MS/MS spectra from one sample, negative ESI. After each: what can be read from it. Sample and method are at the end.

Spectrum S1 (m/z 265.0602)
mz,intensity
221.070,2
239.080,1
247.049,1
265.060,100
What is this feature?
The ion is C8H14N2O6P-. Confidence 0.91. Collision energy 10.
Assigned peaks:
m/z 221.070 C7H14N2O4P-
m/z 247.049 C8H12N2O5P-
m/z 265.060 C8H14N2O6P- precursor

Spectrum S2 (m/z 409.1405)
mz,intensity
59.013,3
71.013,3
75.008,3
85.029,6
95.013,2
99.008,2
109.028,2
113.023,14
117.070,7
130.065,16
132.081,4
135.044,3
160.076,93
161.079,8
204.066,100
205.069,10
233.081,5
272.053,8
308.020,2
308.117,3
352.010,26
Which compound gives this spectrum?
The ion is C22H21N2O6-. Confidence 0.97. Collision energy 30.
Assigned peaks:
m/z 85.029 C4H5O2-
m/z 113.023 C5H5O3-
m/z 117.070 C9H9-
m/z 130.065 C9H8N-
m/z 132.081 C9H10N-
m/z 160.076 C10H10NO-
m/z 204.066 C11H10NO3-
m/z 233.081 C13H13O4-

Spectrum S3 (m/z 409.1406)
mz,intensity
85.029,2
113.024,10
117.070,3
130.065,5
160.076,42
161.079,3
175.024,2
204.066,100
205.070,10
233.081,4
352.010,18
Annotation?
The ion is C22H21N2O6-. Confidence 0.97. Collision energy 25.
Assigned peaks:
m/z 113.024 C5H5O3-
m/z 130.065 C9H8N-
m/z 160.076 C10H10NO-
m/z 204.066 C11H10NO3-

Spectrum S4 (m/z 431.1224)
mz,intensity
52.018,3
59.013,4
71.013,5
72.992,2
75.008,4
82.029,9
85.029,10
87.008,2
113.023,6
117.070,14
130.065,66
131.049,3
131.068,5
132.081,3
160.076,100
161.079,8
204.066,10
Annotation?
The ion is C22H20N2NaO6-. This ion alone may not settle the call. Confidence 0.94. Collision energy 50.
Assigned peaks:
m/z 71.013 C3H3O2-
m/z 75.008 C2H3O3-
m/z 82.029 C4H4NO-
m/z 85.029 C4H5O2-
m/z 113.023 C5H5O3-
m/z 117.070 C9H9-
m/z 130.065 C9H8N-
m/z 160.076 C10H10NO-

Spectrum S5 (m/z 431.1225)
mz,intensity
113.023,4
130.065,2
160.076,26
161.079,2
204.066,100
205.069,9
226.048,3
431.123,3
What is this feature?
The ion is C22H20N2NaO6-. This ion alone may not settle the call. Confidence 0.91. Collision energy 25.
Assigned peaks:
m/z 160.076 C10H10NO-
m/z 204.066 C11H10NO3-
m/z 431.123 C22H20N2NaO6- precursor

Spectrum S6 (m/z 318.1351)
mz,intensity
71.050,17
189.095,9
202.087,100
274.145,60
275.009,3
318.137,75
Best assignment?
Tentative composition C17H20NO5-. Confidence 0.62. Collision energy 20.
Assigned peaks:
m/z 71.050 C4H7O-
m/z 202.087 C12H12NO2-
m/z 274.145 C16H20NO3-
m/z 318.137 C17H20NO5- precursor

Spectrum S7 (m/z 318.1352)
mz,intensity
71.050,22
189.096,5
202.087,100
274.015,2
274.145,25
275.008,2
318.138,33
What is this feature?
Tentative composition C17H20NO5-. Confidence 0.62. Collision energy 25.
Assigned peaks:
m/z 71.050 C4H7O-
m/z 202.087 C12H12NO2-
m/z 274.145 C16H20NO3-
m/z 318.138 C17H20NO5- precursor

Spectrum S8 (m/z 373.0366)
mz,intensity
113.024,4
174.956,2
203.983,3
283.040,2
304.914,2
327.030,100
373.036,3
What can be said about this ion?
No annotation. Collision energy 20.

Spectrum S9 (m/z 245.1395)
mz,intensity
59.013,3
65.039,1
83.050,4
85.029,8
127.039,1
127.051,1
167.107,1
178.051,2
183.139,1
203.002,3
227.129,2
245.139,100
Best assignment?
The ion is C12H21O5-. Confidence 0.96. Collision energy 10.
Assigned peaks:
m/z 59.013 C2H3O2-
m/z 65.039 C5H5-
m/z 83.050 C5H7O-
m/z 85.029 C4H5O2-
m/z 127.039 C6H7O3-
m/z 167.107 C10H15O2-
m/z 183.139 C11H19O2-
m/z 227.129 C12H19O4-
m/z 245.139 C12H21O5- precursor

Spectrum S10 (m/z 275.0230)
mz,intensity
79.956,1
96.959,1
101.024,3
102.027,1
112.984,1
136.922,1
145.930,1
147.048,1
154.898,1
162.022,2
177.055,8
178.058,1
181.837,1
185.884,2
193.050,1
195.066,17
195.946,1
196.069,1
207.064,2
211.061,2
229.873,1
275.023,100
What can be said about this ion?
Ion C10H11O7S-, likely [M-H]- of C10H12O7S; structure open. Confidence 0.97. Collision energy 20.
Assigned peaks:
m/z 101.024 C4H5O3-
m/z 177.055 C10H9O3-
m/z 193.050 C10H9O4-
m/z 195.066 C10H11O4-
m/z 211.061 C10H11O5-
m/z 275.023 C10H11O7S- precursor

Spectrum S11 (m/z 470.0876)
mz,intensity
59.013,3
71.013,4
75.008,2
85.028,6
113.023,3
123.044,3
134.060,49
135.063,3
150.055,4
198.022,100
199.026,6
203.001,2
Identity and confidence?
Ion C18H20N3O10S-, likely [M-H]- of C18H21N3O10S; structure open. Confidence 0.97. Collision energy 50.
Structure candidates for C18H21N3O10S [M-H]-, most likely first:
0.12 CC(=O)Nc1ccc(S(=O)(=O)N(c2cc(C)on2)C2OC(C(=O)O)C(O)C(O)C2O)cc1 (in silico)
0.88 none of these
Assigned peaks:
m/z 134.060 C8H8NO-
m/z 150.055 C8H8NO2-
m/z 198.022 C8H8NO3S-

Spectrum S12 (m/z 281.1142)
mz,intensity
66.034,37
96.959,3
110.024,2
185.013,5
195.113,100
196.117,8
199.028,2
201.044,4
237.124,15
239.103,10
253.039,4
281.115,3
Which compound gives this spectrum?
Ion C13H17N2O5-, likely [M-H]- of C13H18N2O5; structure open. Confidence 0.92. Collision energy 30.
Assigned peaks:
m/z 66.034 C4H4N-
m/z 195.113 C10H15N2O2-
m/z 237.124 C12H17N2O3-
m/z 239.103 C11H15N2O4-
m/z 281.115 C13H17N2O5- precursor

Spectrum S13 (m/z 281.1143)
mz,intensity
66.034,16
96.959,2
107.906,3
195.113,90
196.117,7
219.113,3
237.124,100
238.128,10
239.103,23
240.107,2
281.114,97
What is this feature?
Ion C13H17N2O5-, likely [M-H]- of C13H18N2O5; structure open. Confidence 0.94. Collision energy 20.
Assigned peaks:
m/z 66.034 C4H4N-
m/z 195.113 C10H15N2O2-
m/z 237.124 C12H17N2O3-
m/z 239.103 C11H15N2O4-
m/z 281.114 C13H17N2O5- precursor

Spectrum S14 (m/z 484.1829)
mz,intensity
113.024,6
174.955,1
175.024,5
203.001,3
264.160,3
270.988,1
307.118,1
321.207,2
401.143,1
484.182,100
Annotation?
No annotation. Collision energy 10.

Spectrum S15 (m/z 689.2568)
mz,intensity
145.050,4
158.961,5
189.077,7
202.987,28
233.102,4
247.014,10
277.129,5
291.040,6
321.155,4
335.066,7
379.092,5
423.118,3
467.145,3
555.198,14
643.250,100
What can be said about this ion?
Unknown. Collision energy 25.

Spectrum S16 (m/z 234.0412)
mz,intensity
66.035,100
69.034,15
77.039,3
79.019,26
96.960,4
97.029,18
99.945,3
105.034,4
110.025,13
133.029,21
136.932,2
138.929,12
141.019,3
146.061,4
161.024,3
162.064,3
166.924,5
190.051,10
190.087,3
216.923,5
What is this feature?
Ion C11H8NO5-, likely [M-H]- of C11H9NO5; structure open. Confidence 0.97. Collision energy 30.
Assigned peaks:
m/z 66.035 C4H4N-
m/z 79.019 C5H3O-
m/z 97.029 C5H5O2-
m/z 110.025 C5H4NO2-
m/z 133.029 C8H5O2-
m/z 190.051 C10H8NO3-

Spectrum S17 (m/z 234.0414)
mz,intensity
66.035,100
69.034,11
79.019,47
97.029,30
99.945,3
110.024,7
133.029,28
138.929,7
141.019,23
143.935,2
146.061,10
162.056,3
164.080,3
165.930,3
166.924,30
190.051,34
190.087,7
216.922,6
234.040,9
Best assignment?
Ion C11H8NO5-, likely [M-H]- of C11H9NO5; structure open. Confidence 0.96. Collision energy 20.
Assigned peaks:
m/z 66.035 C4H4N-
m/z 79.019 C5H3O-
m/z 97.029 C5H5O2-
m/z 110.024 C5H4NO2-
m/z 133.029 C8H5O2-
m/z 141.019 C6H5O4-
m/z 146.061 C9H8NO-
m/z 190.051 C10H8NO3-
m/z 234.040 C11H8NO5- precursor

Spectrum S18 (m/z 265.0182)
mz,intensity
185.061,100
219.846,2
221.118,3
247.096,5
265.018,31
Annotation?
Ion C12H9O5S-, likely [M-H]- of C12H10O5S; structure open. Confidence 0.99. Collision energy 20.
Structure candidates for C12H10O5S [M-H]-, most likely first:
0.07 (5-hydroxy-2-phenylphenyl) hydrogen sulfate, O=S(=O)(O)Oc1cc(O)ccc1-c1ccccc1
0.06 O=S(=O)(O)Oc1cc(-c2ccccc2)ccc1O (in silico)
0.87 none of these
Assigned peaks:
m/z 185.061 C12H9O2-
m/z 265.018 C12H9O5S- precursor

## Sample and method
Study organism: Homo sapiens
Title: Recurrent unidentified spectra of human urine (consensus spectra)
